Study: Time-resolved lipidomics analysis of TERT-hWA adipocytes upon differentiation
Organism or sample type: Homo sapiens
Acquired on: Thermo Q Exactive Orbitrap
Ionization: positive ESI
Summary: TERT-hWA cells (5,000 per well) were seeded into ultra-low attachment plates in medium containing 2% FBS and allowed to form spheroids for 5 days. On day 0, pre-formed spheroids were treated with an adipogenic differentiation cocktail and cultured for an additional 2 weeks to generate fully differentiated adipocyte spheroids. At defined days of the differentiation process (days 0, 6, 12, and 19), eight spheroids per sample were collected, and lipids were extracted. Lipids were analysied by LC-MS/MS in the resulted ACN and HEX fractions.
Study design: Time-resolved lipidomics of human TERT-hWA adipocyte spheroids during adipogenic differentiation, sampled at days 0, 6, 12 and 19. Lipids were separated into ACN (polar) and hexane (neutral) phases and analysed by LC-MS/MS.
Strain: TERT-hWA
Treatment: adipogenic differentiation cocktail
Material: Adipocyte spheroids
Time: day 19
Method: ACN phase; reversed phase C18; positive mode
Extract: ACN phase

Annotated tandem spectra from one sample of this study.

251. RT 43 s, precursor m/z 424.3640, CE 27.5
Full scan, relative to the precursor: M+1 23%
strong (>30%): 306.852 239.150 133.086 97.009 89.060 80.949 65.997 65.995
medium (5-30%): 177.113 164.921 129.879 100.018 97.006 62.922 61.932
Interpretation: The ion is C22H50NO6+. Likely class: Organooxygen compounds.
Fragment ions: m/z 239.150 C10H23O6+

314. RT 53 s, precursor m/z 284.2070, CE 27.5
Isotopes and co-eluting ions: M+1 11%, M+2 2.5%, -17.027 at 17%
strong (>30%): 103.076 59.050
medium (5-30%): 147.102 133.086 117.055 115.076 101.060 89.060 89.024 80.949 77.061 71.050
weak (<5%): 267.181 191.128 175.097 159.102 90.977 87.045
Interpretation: Likely formula C12H26O6 ([M+NH4]+, ion C12H30NO6+).
Fragment ions: m/z 59.050 C3H7O+ | m/z 71.050 C4H7O+ | m/z 77.061 C3H9O2+ | m/z 89.024 C3H5O3+ | m/z 89.060 C4H9O2+ | m/z 101.060 C5H9O2+ | m/z 103.076 C5H11O2+ | m/z 115.076 C6H11O2+ | m/z 117.055 C5H9O3+ | m/z 133.086 C6H13O3+ | m/z 147.102 C7H15O3+
Structure candidates for C12H26O6 [M+NH4]+, most likely first: 2,5,8,11,14,17-Hexaoxaoctadecane, COCCOCCOCCOCCOCCOC 0.21 | none of these 0.79

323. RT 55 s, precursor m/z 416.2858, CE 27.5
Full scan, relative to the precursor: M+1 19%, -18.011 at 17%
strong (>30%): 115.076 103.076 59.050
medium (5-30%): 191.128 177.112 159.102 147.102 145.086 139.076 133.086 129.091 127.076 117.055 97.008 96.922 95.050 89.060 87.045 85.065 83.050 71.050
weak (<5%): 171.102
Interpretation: Likely formula C18H38O9 ([M+NH4]+, ion C18H42NO9+).
Fragment ions: m/z 59.050 C3H7O+ | m/z 71.050 C4H7O+ | m/z 83.050 C5H7O+ | m/z 85.065 C5H9O+ | m/z 87.045 C4H7O2+ | m/z 89.060 C4H9O2+ | m/z 95.050 C6H7O+ | m/z 103.076 C5H11O2+ | m/z 115.076 C6H11O2+ | m/z 117.055 C5H9O3+ | m/z 127.076 C7H11O2+ | m/z 129.091 C7H13O2+ | m/z 133.086 C6H13O3+ | m/z 139.076 C8H11O2+ | m/z 145.086 C7H13O3+ | m/z 147.102 C7H15O3+ | m/z 159.102 C8H15O3+ | m/z 171.102 C9H15O3+ | m/z 177.112 C8H17O4+ | m/z 191.128 C9H19O4+
Structure candidates for C18H38O9 [M+NH4]+, most likely first: COCC(OC)C(OC)C(OC)C(OC)C(OC)C(OC)C(COC)OC (in silico) 0.11 | COCC(OC)C(OC)C(COC)OC(COC)C(OC)C(COC)OC (in silico) 0.03 | none of these 0.86
